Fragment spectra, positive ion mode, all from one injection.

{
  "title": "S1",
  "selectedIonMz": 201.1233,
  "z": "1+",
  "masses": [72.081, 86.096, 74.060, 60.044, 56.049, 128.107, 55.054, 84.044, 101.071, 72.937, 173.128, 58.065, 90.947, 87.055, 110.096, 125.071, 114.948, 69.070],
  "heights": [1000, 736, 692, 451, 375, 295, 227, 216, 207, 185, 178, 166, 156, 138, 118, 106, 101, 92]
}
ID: Ion formula C9H17N2O3+; adduct and structure open. Confidence 1.00. Observed at 3.2 min.
Candidates for C9H16N2O3 [M+H]+, with the chance of each: 3-[(1R)-1-hydroxyethyl]-6-propan-2-ylpiperazine-2,5-dione, CC(C)C1NC(=O)C(C(C)O)NC1=O: 15%; not listed: 85%
Peak formulas, by exact mass: 55.054 = C4H7+; 56.049 = C3H6N+; 58.065 = C3H8N+; 60.044 = C2H6NO+; 69.070 = C5H9+; 72.081 = C4H10N+; 74.060 = C3H8NO+; 84.044 = C4H6NO+; 86.096 = C5H12N+; 87.055 = C3H7N2O+; 101.071 = C4H9N2O+; 110.096 = C7H12N+ (C2H5NO3 lost); 125.071 = C6H9N2O+ (C3H8O2 lost); 128.107 = C7H14NO+ (C2H3NO2 lost); 173.128 = C8H17N2O2+ (CO lost)

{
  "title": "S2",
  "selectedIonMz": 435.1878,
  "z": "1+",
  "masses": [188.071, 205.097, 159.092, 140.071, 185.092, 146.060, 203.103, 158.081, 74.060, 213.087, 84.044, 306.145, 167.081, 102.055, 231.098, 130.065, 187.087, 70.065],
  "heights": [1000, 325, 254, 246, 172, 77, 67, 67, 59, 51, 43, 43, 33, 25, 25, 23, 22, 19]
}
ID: Likely formula C20H26N4O7 ([M+H]+, ion C20H27N4O7+). Confidence 0.99. Observed at 3.2 min.
Candidates for C20H26N4O7 [M+H]+, with the chance of each: CC(O)C(NC(=O)C(N)CCC(=O)O)C(=O)NC(Cc1c[nH]c2ccccc12)C(=O)O: 45%; not listed: 55%
Peak formulas, by exact mass: 74.060 = C3H8NO+; 84.044 = C4H6NO+; 140.071 = C7H10NO2+; 146.060 = C9H8NO+; 158.081 = C7H12NO3+; 159.092 = C10H11N2+; 185.092 = C8H13N2O3+; 188.071 = C11H10NO2+; 203.103 = C8H15N2O4+; 205.097 = C11H13N2O2+; 213.087 = C9H13N2O4+; 306.145 = C15H20N3O4+

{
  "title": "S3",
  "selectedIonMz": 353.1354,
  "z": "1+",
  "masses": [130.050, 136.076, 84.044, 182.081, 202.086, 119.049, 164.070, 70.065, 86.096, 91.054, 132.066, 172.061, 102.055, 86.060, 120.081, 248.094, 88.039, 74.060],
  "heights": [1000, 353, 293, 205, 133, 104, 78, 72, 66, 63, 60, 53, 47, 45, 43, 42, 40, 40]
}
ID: Likely formula C16H20N2O7 ([M+H]+, ion C16H21N2O7+). Class: Carboxylic acids and derivatives. Confidence 0.96. Observed at 3.3 min.
Candidates for C16H20N2O7 [M+H]+, with the chance of each: CC(=O)NC(CCC(=O)NC(Cc1ccc(O)cc1)C(=O)O)C(=O)O (in silico): 21%; not listed: 79%
Peak formulas, by exact mass: 70.065 = C4H8N+; 84.044 = C4H6NO+; 86.060 = C4H8NO+; 86.096 = C5H12N+; 88.039 = C3H6NO2+; 91.054 = C7H7+; 102.055 = C4H8NO2+; 119.049 = C8H7O+; 120.081 = C8H10N+; 130.050 = C5H8NO3+; 132.066 = C5H10NO3+; 136.076 = C8H10NO+; 164.070 = C9H10NO2+; 172.061 = C7H10NO4+; 182.081 = C9H12NO3+; 202.086 = C12H12NO2+

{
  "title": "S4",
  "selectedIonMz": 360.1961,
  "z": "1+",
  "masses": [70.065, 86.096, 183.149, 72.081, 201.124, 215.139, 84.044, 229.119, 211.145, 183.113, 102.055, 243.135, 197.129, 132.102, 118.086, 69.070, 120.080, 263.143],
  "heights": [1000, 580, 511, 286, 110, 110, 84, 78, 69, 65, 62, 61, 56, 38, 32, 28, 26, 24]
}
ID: Likely formula C16H29N3O4S ([M+H]+, ion C16H30N3O4S+). Class: Carboxylic acids and derivatives. Confidence 0.97. Observed at 3.3 min.
Candidates for C16H29N3O4S [M+H]+, with the chance of each: Ile-Met-Pro, CCC(C)C(N)C(=O)NC(CCSC)C(=O)N1CCCC1C(=O)O: 10%; not listed: 90%
Peak formulas, by exact mass: 70.065 = C4H8N+; 72.081 = C4H10N+; 84.044 = C4H6NO+; 86.096 = C5H12N+; 102.055 = C4H8NO2+; 183.113 = C9H15N2O2+; 183.149 = C10H19N2O+; 197.129 = C10H17N2O2+; 201.124 = C9H17N2O3+; 211.145 = C11H19N2O2+; 215.139 = C10H19N2O3+; 243.135 = C11H19N2O4+

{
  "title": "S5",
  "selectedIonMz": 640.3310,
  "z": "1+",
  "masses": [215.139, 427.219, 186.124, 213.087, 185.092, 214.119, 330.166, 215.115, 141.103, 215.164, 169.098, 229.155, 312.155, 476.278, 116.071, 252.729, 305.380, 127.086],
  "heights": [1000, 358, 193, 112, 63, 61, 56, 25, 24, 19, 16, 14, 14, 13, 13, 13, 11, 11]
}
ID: Likely formula C28H45N7O10 ([M+H]+, ion C28H46N7O10+). Class: Peptidomimetics. Confidence 0.96. Observed at 3.4 min.
Candidates for C28H45N7O10 [M+H]+, with the chance of each: CC(C)C(NC(=O)C1CCCN1C(=O)C(CC(=O)O)NC(=O)C1CCCN1C(=O)C(NC(=O)C(N)CC(N)=O)C(C)C)C(=O)O (in silico): 14%; not listed: 86%
Peak formulas, by exact mass: 185.092 = C8H13N2O3+; 186.124 = C8H16N3O2+; 214.119 = C9H16N3O3+; 215.139 = C10H19N2O3+; 427.219 = C19H31N4O7+

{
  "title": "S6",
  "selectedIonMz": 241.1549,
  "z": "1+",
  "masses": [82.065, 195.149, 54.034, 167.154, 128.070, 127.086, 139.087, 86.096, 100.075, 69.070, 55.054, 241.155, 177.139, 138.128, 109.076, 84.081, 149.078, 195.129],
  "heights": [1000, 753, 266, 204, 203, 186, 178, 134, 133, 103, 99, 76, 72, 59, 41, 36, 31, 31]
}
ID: Likely formula C12H20N2O3 ([M+H]+, ion C12H21N2O3+). Class: Carboxylic acids and derivatives. Confidence 0.91. Observed at 3.4 min.
Candidates for C12H20N2O3 [M+H]+, with the chance of each: CCC(C)C(NC(=O)C1=NCCCC1)C(=O)O (in silico): 13%; CC(C)CC(NC(=O)C1=NCCCC1)C(=O)O (in silico): 5%; CCC(C)C(NC(=O)C(C)=C1CNC1)C(=O)O: 3%; not listed: 79%
Peak formulas, by exact mass: 54.034 = C3H4N+; 55.054 = C4H7+; 69.070 = C5H9+; 82.065 = C5H8N+; 86.096 = C5H12N+; 100.075 = C5H10NO+; 109.076 = C6H9N2+; 127.086 = C6H11N2O+; 128.070 = C6H10NO2+; 138.128 = C9H16N+; 139.087 = C7H11N2O+; 167.154 = C10H19N2+ (C2H2O3 lost); 177.139 = C11H17N2+ (CH2O2 + H2O lost); 195.149 = C11H19N2O+ (CH2O2 lost); 241.155 = C12H21N2O3+ precursor

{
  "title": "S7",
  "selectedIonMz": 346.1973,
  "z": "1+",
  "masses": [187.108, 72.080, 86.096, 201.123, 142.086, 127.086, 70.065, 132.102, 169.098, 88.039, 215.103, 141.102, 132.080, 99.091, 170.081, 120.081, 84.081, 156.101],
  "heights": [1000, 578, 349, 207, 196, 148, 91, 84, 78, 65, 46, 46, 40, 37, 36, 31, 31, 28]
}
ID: Likely formula C15H27N3O6 ([M+H]+, ion C15H28N3O6+). Class: Polypeptides. Confidence 0.97. Observed at 3.3 min.
Candidates for C15H27N3O6 [M+H]+, with the chance of each: Val-Asp-Ile, CCC(C)C(NC(=O)C(CC(=O)O)NC(=O)C(N)C(C)C)C(=O)O: 9%; Val-Asp-Leu, CC(C)CC(NC(=O)C(CC(=O)O)NC(=O)C(N)C(C)C)C(=O)O: 7%; not listed: 84%
Peak formulas, by exact mass: 70.065 = C4H8N+; 72.080 = C4H10N+; 86.096 = C5H12N+; 88.039 = C3H6NO2+; 127.086 = C6H11N2O+; 132.080 = C9H10N+; 132.102 = C6H14NO2+; 141.102 = C7H13N2O+; 142.086 = C7H12NO2+; 169.098 = C8H13N2O2+; 187.108 = C8H15N2O3+; 201.123 = C9H17N2O3+; 215.103 = C9H15N2O4+

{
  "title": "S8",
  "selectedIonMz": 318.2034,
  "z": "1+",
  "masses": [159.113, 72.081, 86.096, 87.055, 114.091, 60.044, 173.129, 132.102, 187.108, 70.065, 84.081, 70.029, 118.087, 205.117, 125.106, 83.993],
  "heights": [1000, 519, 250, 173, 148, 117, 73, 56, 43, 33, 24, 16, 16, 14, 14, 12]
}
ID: Likely formula C14H27N3O5 ([M+H]+, ion C14H28N3O5+). Class: Carboxylic acids and derivatives. Confidence 0.99. Observed at 3.2 min.
Candidates for C14H27N3O5 [M+H]+, with the chance of each: Ser-Val-Leu, CC(C)CC(NC(=O)C(NC(=O)C(N)CO)C(C)C)C(=O)O: 15%; Ser-Val-Ile, CCC(C)C(NC(=O)C(NC(=O)C(N)CO)C(C)C)C(=O)O: 12%; not listed: 73%
Peak formulas, by exact mass: 60.044 = C2H6NO+; 72.081 = C4H10N+; 86.096 = C5H12N+; 87.055 = C3H7N2O+; 114.091 = C6H12NO+; 132.102 = C6H14NO2+; 159.113 = C7H15N2O2+; 173.129 = C8H17N2O2+; 187.108 = C8H15N2O3+

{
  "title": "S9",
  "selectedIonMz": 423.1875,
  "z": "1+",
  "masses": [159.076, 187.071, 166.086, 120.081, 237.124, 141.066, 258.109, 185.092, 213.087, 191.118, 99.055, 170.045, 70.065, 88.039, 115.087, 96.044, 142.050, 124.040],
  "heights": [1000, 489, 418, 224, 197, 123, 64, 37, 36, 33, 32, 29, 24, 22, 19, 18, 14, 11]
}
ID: Likely formula C19H26N4O7 ([M+H]+, ion C19H27N4O7+). Class: Polypeptides. Confidence 0.99. Observed at 3.1 min.
Candidates for C19H26N4O7 [M+H]+, with the chance of each: CC(NC(=O)C(N)CC(=O)O)C(=O)NC(C)C(=O)NC(Cc1ccccc1)C(=O)O (in silico): 12%; not listed: 88%
Peak formulas, by exact mass: 120.081 = C8H10N+; 141.066 = C6H9N2O2+; 159.076 = C6H11N2O3+; 166.086 = C9H12NO2+; 187.071 = C7H11N2O4+; 237.124 = C12H17N2O3+; 258.109 = C10H16N3O5+

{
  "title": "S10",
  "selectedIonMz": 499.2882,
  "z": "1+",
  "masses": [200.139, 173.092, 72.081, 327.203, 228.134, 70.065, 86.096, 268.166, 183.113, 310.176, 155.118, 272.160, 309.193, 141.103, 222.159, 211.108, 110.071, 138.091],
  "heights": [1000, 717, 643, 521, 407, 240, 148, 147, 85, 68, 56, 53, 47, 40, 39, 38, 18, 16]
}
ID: Likely formula C22H38N6O7 ([M+H]+, ion C22H39N6O7+). Confidence 0.99. Observed at 3.3 min.
Peak formulas, by exact mass: 70.065 = C4H8N+; 72.081 = C4H10N+; 86.096 = C5H12N+; 155.118 = C8H15N2O+; 173.092 = C7H13N2O3+; 183.113 = C9H15N2O2+; 200.139 = C9H18N3O2+; 228.134 = C10H18N3O3+; 268.166 = C13H22N3O3+; 272.160 = C12H22N3O4+; 309.193 = C15H25N4O3+; 310.176 = C15H24N3O4+; 327.203 = C15H27N4O4+

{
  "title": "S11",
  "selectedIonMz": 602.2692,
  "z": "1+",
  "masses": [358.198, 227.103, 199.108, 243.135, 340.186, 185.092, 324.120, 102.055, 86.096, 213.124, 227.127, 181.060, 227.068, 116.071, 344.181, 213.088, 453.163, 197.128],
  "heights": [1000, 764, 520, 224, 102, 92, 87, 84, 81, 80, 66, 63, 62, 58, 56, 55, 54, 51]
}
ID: Likely formula C25H39N5O12 ([M+H]+, ion C25H40N5O12+). Class: Polypeptides. Confidence 0.98. Observed at 3.2 min.
Peak formulas, by exact mass: 86.096 = C5H12N+; 102.055 = C4H8NO2+; 116.071 = C5H10NO2+; 181.060 = C8H9N2O3+; 185.092 = C8H13N2O3+; 197.128 = C10H17N2O2+; 199.108 = C9H15N2O3+; 213.124 = C10H17N2O3+; 227.103 = C10H15N2O4+; 340.186 = C16H26N3O5+; 344.181 = C15H26N3O6+; 358.198 = C16H28N3O6+

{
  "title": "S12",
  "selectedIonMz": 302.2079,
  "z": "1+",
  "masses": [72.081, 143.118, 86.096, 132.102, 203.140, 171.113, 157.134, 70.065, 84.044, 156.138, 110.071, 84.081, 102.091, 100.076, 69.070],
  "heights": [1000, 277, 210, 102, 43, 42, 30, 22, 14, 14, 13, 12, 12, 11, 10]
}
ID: Likely formula C14H27N3O4 ([M+H]+, ion C14H28N3O4+). Confidence 0.97. Observed at 3.2 min.
Candidates for C14H27N3O4 [M+H]+, with the chance of each: Ala-Val-Ile, CCC(C)C(NC(=O)C(NC(=O)C(C)N)C(C)C)C(=O)O: 17%; Ala-Val-Leu, CC(C)CC(NC(=O)C(NC(=O)C(C)N)C(C)C)C(=O)O: 12%; not listed: 71%
Peak formulas, by exact mass: 72.081 = C4H10N+; 86.096 = C5H12N+; 132.102 = C6H14NO2+; 143.118 = C7H15N2O+; 171.113 = C8H15N2O2+; 203.140 = C9H19N2O3+ (C5H9NO lost)

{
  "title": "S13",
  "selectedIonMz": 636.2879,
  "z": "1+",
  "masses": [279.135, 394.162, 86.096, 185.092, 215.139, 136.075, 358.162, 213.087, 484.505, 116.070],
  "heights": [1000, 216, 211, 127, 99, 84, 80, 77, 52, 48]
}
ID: Likely formula C29H41N5O11 ([M+H]+, ion C29H42N5O11+). Class: Polypeptides. Confidence 0.99. Observed at 3.2 min.
Peak formulas, by exact mass: 86.096 = C5H12N+; 116.070 = C5H10NO2+; 136.075 = C8H10NO+; 185.092 = C8H13N2O3+; 213.087 = C9H13N2O4+; 215.139 = C10H19N2O3+; 279.135 = C14H19N2O4+

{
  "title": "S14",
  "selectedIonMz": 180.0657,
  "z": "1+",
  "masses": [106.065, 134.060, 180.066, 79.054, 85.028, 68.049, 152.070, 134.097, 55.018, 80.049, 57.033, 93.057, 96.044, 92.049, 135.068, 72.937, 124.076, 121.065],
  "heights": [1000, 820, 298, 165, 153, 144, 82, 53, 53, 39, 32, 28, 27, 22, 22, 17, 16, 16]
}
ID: Ion formula C9H10NO3+; adduct and structure open. Confidence 1.00. Observed at 3.1 min.
Candidates, with the chance of each: 2-pyrrol-1-ylpentanedioic acid, O=C(O)CCC(C(=O)O)n1cccc1 as [M+H-H2O]+: 21%; 8-oxo-6,7-dihydro-5H-indolizine-5-carboxylic acid, O=C1CCC(C(=O)O)n2cccc21 as [M+H]+: 3%; not listed: 76%
Peak formulas, by exact mass: 55.018 = C3H3O+; 68.049 = C4H6N+; 79.054 = C6H7+; 85.028 = C4H5O2+ (C5H5NO lost); 106.065 = C7H8N+ (C2H2O3 lost); 134.060 = C8H8NO+ (CH2O2 lost); 152.070 = C8H10NO2+ (CO lost); 180.066 = C9H10NO3+ precursor

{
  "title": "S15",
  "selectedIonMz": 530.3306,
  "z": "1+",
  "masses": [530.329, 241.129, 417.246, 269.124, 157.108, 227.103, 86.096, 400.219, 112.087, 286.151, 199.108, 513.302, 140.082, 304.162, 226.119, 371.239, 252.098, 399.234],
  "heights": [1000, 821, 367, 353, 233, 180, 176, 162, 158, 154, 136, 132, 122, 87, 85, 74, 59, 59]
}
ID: Likely formula C23H43N7O7 ([M+H]+, ion C23H44N7O7+). Confidence 0.98. Observed at 3.3 min.
Peak formulas, by exact mass: 86.096 = C5H12N+; 112.087 = C5H10N3+; 140.082 = C6H10N3O+; 157.108 = C6H13N4O+; 199.108 = C9H15N2O3+; 226.119 = C10H16N3O3+; 227.103 = C10H15N2O4+; 241.129 = C10H17N4O3+; 252.098 = C11H14N3O4+; 269.124 = C11H17N4O4+; 286.151 = C11H20N5O4+; 304.162 = C11H22N5O5+; 371.239 = C16H31N6O4+; 399.234 = C17H31N6O5+; 400.219 = C17H30N5O6+; 417.246 = C17H33N6O6+; 513.302 = C23H41N6O7+ (NH3 lost); 530.329 = C23H44N7O7+ precursor

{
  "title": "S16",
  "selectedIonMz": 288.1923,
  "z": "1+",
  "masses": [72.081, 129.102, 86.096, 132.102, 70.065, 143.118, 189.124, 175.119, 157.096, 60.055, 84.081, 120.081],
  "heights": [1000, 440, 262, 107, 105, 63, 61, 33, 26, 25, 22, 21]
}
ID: Likely formula C13H25N3O4 ([M+H]+, ion C13H26N3O4+). Class: Polypeptides. Confidence 0.98. Observed at 3.3 min.
Candidates for C13H25N3O4 [M+H]+, with the chance of each: Val-Gly-Ile, CCC(C)C(NC(=O)CNC(=O)C(N)C(C)C)C(=O)O: 36%; Val-Gly-Leu, CC(C)CC(NC(=O)CNC(=O)C(N)C(C)C)C(=O)O: 9%; not listed: 55%
Peak formulas, by exact mass: 70.065 = C4H8N+; 72.081 = C4H10N+; 86.096 = C5H12N+; 129.102 = C6H13N2O+; 132.102 = C6H14NO2+; 143.118 = C7H15N2O+; 189.124 = C8H17N2O3+ (C5H9NO lost)

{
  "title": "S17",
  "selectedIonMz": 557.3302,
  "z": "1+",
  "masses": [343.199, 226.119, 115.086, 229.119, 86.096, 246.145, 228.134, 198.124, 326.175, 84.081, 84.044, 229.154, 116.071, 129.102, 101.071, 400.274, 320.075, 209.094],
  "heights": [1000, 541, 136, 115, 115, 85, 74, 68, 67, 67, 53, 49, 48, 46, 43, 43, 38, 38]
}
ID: Likely formula C25H44N6O8 ([M+H]+, ion C25H45N6O8+). Class: Polypeptides. Confidence 0.96. Observed at 3.2 min.
Peak formulas, by exact mass: 84.044 = C4H6NO+; 84.081 = C5H10N+; 86.096 = C5H12N+; 101.071 = C4H9N2O+; 115.086 = C5H11N2O+; 116.071 = C5H10NO2+; 129.102 = C6H13N2O+; 198.124 = C9H16N3O2+; 226.119 = C10H16N3O3+; 228.134 = C10H18N3O3+; 229.154 = C11H21N2O3+; 246.145 = C10H20N3O4+

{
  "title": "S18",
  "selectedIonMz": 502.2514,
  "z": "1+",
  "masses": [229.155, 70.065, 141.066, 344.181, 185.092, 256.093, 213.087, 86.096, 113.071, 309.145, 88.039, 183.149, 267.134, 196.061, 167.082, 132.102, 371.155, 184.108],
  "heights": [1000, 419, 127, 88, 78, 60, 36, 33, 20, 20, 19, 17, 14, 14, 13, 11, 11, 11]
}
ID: Likely formula C21H35N5O9 ([M+H]+, ion C21H36N5O9+). Confidence 1.00. Observed at 3.1 min.
Peak formulas, by exact mass: 70.065 = C4H8N+; 141.066 = C6H9N2O2+; 185.092 = C8H13N2O3+; 229.155 = C11H21N2O3+; 256.093 = C10H14N3O5+; 344.181 = C15H26N3O6+

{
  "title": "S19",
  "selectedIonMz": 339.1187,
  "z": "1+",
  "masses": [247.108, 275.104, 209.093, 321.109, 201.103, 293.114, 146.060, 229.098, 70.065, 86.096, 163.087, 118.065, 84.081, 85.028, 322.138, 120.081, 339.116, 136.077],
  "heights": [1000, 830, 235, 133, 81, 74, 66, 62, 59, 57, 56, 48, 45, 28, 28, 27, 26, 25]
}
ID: Likely formula C15H18N2O7 ([M+H]+, ion C15H19N2O7+). Class: Carboxylic acids and derivatives. Confidence 0.94. Observed at 3.1 min.
Peak formulas, by exact mass: 70.065 = C4H8N+; 84.081 = C5H10N+; 86.096 = C5H12N+; 118.065 = C8H8N+; 146.060 = C9H8NO+; 163.087 = C9H11N2O+; 201.103 = C12H13N2O+; 209.093 = C10H13N2O3+; 229.098 = C13H13N2O2+; 247.108 = C13H15N2O3+ (C2H4O4 lost); 321.109 = C15H17N2O6+ (H2O lost); 339.116 = C15H19N2O7+ precursor

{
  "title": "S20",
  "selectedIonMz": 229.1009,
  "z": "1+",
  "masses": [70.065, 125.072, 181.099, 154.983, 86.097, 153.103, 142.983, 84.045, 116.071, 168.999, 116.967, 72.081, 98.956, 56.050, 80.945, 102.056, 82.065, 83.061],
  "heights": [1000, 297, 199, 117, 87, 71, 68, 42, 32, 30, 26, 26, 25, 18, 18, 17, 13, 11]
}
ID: Likely formula C10H16N2O2S ([M+H]+, ion C10H17N2O2S+). Confidence 0.95. Observed at 3.1 min.
Candidates for C10H16N2O2S [M+H]+, with the chance of each: cyclo(methionylpropyl), CSCCC1NC(=O)C2CCCN2C1=O: 31%; not listed: 69%
Peak formulas, by exact mass: 70.065 = C4H8N+; 84.045 = C4H6NO+; 86.097 = C5H12N+; 125.072 = C6H9N2O+

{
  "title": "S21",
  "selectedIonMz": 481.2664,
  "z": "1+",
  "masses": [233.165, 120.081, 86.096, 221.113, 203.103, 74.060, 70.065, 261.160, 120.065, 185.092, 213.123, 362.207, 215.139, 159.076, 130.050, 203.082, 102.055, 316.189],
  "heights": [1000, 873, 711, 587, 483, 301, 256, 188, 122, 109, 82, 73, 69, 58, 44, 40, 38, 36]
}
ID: Likely formula C23H36N4O7 ([M+H]+, ion C23H37N4O7+). Class: Polypeptides. Confidence 1.00. Observed at 3.2 min.
Candidates for C23H36N4O7 [M+H]+, with the chance of each: CCC(C)C(NC(=O)C(N)Cc1ccccc1)C(=O)NC(C(=O)NC(C(=O)O)C(C)O)C(C)O (in silico): 13%; not listed: 87%
Peak formulas, by exact mass: 70.065 = C4H8N+; 74.060 = C3H8NO+; 86.096 = C5H12N+; 120.065 = C4H10NO3+; 120.081 = C8H10N+; 130.050 = C5H8NO3+; 159.076 = C6H11N2O3+; 185.092 = C8H13N2O3+; 203.082 = C11H11N2O2+; 203.103 = C8H15N2O4+; 213.123 = C10H17N2O3+; 215.139 = C10H19N2O3+; 221.113 = C8H17N2O5+; 233.165 = C14H21N2O+; 261.160 = C15H21N2O2+; 362.207 = C19H28N3O4+

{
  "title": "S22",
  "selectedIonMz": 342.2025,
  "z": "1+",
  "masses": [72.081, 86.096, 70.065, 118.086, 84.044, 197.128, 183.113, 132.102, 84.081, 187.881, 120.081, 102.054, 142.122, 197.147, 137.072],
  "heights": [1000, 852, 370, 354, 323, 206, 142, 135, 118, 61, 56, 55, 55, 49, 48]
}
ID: Ion formula C16H28N3O5+; adduct and structure open. Confidence 1.00. Observed at 3.2 min.
Candidates, with the chance of each: Glu-Ile-Val, CCC(C)C(NC(=O)C(N)CCC(=O)O)C(=O)NC(C(=O)O)C(C)C as [M+H-H2O]+: 11%; CCC(C)C(NC(=O)C1CCC(=O)N1)C(=O)NC(C(=O)O)C(C)C as [M+H]+ (in silico): 9%; not listed: 80%
Peak formulas, by exact mass: 70.065 = C4H8N+; 72.081 = C4H10N+; 84.044 = C4H6NO+; 84.081 = C5H10N+; 86.096 = C5H12N+; 102.054 = C4H8NO2+; 118.086 = C5H12NO2+; 120.081 = C8H10N+; 132.102 = C6H14NO2+; 137.072 = C7H9N2O+; 142.122 = C8H16NO+; 183.113 = C9H15N2O2+; 197.128 = C10H17N2O2+

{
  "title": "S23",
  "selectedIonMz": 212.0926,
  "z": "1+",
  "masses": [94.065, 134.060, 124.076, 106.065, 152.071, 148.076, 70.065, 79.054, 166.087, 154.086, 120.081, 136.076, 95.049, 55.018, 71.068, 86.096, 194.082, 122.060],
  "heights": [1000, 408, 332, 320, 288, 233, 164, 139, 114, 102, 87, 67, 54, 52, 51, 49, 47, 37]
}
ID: Likely formula C10H13NO4 ([M+H]+, ion C10H14NO4+). Confidence 0.99. Observed at 3.2 min.
Candidates for C10H13NO4 [M+H]+, with the chance of each: Cc1c(CCC(=O)O)c[nH]c1C(=O)CO (in silico): 8%; 3-[4-(carboxymethyl)-5-methyl-1H-pyrrol-3-yl]propanoic acid, Cc1[nH]cc(CCC(=O)O)c1CC(=O)O: 8%; 3-[4-(2-carboxyethyl)-1H-pyrrol-3-yl]propanoic acid, O=C(O)CCc1c[nH]cc1CCC(=O)O: 7%; 3-[5-(2-carboxyethyl)-1H-pyrrol-2-yl]propanoic acid, O=C(O)CCc1ccc(CCC(=O)O)[nH]1: 5%; not listed: 72%
Peak formulas, by exact mass: 55.018 = C3H3O+; 70.065 = C4H8N+; 79.054 = C6H7+; 94.065 = C6H8N+; 95.049 = C6H7O+; 106.065 = C7H8N+; 120.081 = C8H10N+ (C2H4O4 lost); 124.076 = C7H10NO+ (C3H4O3 lost); 134.060 = C8H8NO+ (C2H6O3 lost); 136.076 = C8H10NO+ (C2H4O3 lost); 148.076 = C9H10NO+ (CH2O2 + H2O lost); 152.071 = C8H10NO2+ (C2H4O2 lost); 154.086 = C8H12NO2+ (C2H2O2 lost); 166.087 = C9H12NO2+ (CH2O2 lost); 194.082 = C10H12NO3+ (H2O lost)

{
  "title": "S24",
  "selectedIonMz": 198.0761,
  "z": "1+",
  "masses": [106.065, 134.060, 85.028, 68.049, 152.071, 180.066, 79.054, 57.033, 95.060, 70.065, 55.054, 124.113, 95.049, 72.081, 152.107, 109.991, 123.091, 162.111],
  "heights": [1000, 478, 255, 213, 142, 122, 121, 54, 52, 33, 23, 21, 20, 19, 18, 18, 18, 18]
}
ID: Likely formula C9H11NO4 ([M+H]+, ion C9H12NO4+). Confidence 0.91. Observed at 3.1 min.
Candidates for C9H11NO4 [M+H]+, with the chance of each: 2-pyrrol-1-ylpentanedioic acid, O=C(O)CCC(C(=O)O)n1cccc1: 14%; not listed: 86%
Peak formulas, by exact mass: 57.033 = C3H5O+; 68.049 = C4H6N+; 79.054 = C6H7+; 85.028 = C4H5O2+; 106.065 = C7H8N+ (C2H4O4 lost); 134.060 = C8H8NO+ (CH2O2 + H2O lost); 152.071 = C8H10NO2+ (CH2O2 lost); 180.066 = C9H10NO3+ (H2O lost)

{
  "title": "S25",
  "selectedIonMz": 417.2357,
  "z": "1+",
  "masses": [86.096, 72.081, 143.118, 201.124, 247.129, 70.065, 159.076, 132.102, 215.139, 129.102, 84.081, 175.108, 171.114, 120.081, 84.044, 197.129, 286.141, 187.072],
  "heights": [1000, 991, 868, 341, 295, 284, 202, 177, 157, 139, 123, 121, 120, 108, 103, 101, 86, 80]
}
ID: Likely formula C18H32N4O7 ([M+H]+, ion C18H33N4O7+). Confidence 0.91. Observed at 3.4 min.
Peak formulas, by exact mass: 70.065 = C4H8N+; 72.081 = C4H10N+; 84.044 = C4H6NO+; 84.081 = C5H10N+; 86.096 = C5H12N+; 120.081 = C8H10N+; 129.102 = C6H13N2O+; 132.102 = C6H14NO2+; 143.118 = C7H15N2O+; 159.076 = C6H11N2O3+; 175.108 = C7H15N2O3+; 187.072 = C7H11N2O4+; 197.129 = C10H17N2O2+; 201.124 = C9H17N2O3+; 215.139 = C10H19N2O3+; 247.129 = C10H19N2O5+

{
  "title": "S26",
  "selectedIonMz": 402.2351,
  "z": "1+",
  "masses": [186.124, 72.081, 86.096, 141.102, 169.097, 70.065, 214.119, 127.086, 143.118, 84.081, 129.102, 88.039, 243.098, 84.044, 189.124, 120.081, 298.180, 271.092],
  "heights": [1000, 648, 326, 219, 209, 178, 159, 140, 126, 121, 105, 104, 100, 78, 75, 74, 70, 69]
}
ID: Likely formula C17H31N5O6 ([M+H]+, ion C17H32N5O6+). Class: Polypeptides. Confidence 0.96. Observed at 3.3 min.
Peak formulas, by exact mass: 70.065 = C4H8N+; 72.081 = C4H10N+; 84.044 = C4H6NO+; 84.081 = C5H10N+; 86.096 = C5H12N+; 88.039 = C3H6NO2+; 120.081 = C8H10N+; 127.086 = C6H11N2O+; 129.102 = C6H13N2O+; 141.102 = C7H13N2O+; 143.118 = C7H15N2O+; 169.097 = C8H13N2O2+; 186.124 = C8H16N3O2+; 214.119 = C9H16N3O3+; 243.098 = C10H15N2O5+; 271.092 = C11H15N2O6+

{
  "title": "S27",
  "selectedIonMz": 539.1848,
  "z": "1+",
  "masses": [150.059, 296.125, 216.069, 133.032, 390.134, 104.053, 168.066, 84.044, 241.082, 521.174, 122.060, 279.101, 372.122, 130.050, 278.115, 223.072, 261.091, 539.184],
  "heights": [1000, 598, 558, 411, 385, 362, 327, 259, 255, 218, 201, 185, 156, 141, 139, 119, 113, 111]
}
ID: Likely formula C20H34N4O9S2 ([M+H]+, ion C20H35N4O9S2+). Confidence 0.98. Observed at 3.4 min.
Candidates for C20H34N4O9S2 [M+H]+, with the chance of each: CSCCC(NC(=O)CCC(N)C(=O)NC(CCC(=O)NC(CCSC)C(=O)O)C(=O)O)C(=O)O (in silico): 20%; not listed: 80%
Peak formulas, by exact mass: 84.044 = C4H6NO+; 104.053 = C4H10NS+; 122.060 = C7H8NO+; 130.050 = C5H8NO3+; 133.032 = C5H9O2S+; 150.059 = C5H12NO2S+; 168.066 = C8H10NO3+; 216.069 = C9H14NO3S+; 223.072 = C10H11N2O4+; 372.122 = C15H22N3O6S+; 390.134 = C15H24N3O7S+; 521.174 = C20H33N4O8S2+ (H2O lost); 539.184 = C20H35N4O9S2+ precursor

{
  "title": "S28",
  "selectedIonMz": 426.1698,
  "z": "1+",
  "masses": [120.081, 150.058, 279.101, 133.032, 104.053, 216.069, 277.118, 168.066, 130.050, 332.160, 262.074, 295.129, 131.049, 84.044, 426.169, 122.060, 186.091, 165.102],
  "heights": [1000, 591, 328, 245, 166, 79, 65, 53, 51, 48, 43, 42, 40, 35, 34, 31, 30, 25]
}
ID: Likely formula C19H27N3O6S ([M+H]+, ion C19H28N3O6S+). Class: Carboxylic acids and derivatives. Confidence 1.00. Observed at 3.3 min.
Candidates for C19H27N3O6S [M+H]+, with the chance of each: CSCCC(NC(=O)CCC(NC(=O)C(N)Cc1ccccc1)C(=O)O)C(=O)O (in silico): 22%; Phe-Glu-Met, CSCCC(NC(=O)C(CCC(=O)O)NC(=O)C(N)Cc1ccccc1)C(=O)O: 4%; not listed: 74%
Peak formulas, by exact mass: 104.053 = C4H10NS+; 120.081 = C8H10N+; 130.050 = C5H8NO3+; 131.049 = C9H7O+; 133.032 = C5H9O2S+; 150.058 = C5H12NO2S+; 168.066 = C8H10NO3+; 216.069 = C9H14NO3S+; 262.074 = C10H16NO5S+; 277.118 = C14H17N2O4+; 295.129 = C14H19N2O5+; 332.160 = C17H22N3O4+ (C2H6O2S lost); 426.169 = C19H28N3O6S+ precursor

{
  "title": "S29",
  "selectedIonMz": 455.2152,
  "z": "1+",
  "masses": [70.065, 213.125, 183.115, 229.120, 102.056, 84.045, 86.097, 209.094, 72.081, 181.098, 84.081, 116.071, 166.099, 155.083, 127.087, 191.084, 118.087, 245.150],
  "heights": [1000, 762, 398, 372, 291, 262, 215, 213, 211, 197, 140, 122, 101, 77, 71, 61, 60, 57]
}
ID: Ion formula C20H31N4O8+; adduct and structure open. Confidence 0.97. Observed at 3.3 min.
Peak formulas, by exact mass: 70.065 = C4H8N+; 72.081 = C4H10N+; 84.045 = C4H6NO+; 84.081 = C5H10N+; 86.097 = C5H12N+; 102.056 = C4H8NO2+; 116.071 = C5H10NO2+; 118.087 = C5H12NO2+; 127.087 = C6H11N2O+; 166.099 = C10H14O2+•; 213.125 = C13H15N3+•; 229.120 = C13H15N3O+•; 245.150 = C11H21N2O4+

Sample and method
Organism: Amycolatopsis japonicum
Acquired on: Orbitrap ID-X
Preparation in this study: Agar plate cultures sampled spatially; non-targeted LC-MS/MS on Orbitrap ID-X.
Sample: setting: agar plate
Study: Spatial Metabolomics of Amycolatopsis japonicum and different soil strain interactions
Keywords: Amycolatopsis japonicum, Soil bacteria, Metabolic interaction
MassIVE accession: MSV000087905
